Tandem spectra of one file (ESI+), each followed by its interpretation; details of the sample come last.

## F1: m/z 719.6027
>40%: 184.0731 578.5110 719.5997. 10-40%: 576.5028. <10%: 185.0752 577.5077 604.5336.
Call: Lipid: SM 35:0;O2 (C40H83N2O6P, [M+H]+). It comes off at 389 s.

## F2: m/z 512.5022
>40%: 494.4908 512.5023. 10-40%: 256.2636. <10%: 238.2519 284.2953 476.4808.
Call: Main product ions: 494.4908 C32H64NO2+, 256.2636 C16H34NO+. Lipid Cer 32:0;O2 (C32H65NO3, [M+H]+); chains and positions are not fixed. (p = 0.97). It comes off at 391 s.

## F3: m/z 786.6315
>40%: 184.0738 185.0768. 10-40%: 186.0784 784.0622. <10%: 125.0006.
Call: Level 4: C45H89NO7P+. It comes off at 392 s.

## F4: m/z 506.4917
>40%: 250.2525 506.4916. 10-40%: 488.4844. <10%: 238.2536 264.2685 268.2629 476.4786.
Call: Fragments: 488.4844 C33H62NO+, 250.2525 C17H32N+. The ion is C33H64NO2+. Class: Sphingolipids. (p = 1.00). It comes off at 396 s.

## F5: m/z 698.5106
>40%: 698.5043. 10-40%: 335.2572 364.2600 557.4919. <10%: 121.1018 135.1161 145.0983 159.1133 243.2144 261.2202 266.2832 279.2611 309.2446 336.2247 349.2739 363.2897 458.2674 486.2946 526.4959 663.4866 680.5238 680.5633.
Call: Assigned ions: 557.4919 C37H65O3+, 364.2600 C18H39NO4P+, 335.2572 C21H35O3+. Level 3: related to PE O-38:4, with -C4H8 (-56.0626 Da). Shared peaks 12, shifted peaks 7. Formula C39H72NO7P, [M+H]+. Treat the relationship as a lead only. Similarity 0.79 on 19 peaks. It comes off at 396 s.

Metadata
Species: Homo sapiens
Method: positive mode QTOF
Material: cultured liver cells
Strain: HepG2
Study: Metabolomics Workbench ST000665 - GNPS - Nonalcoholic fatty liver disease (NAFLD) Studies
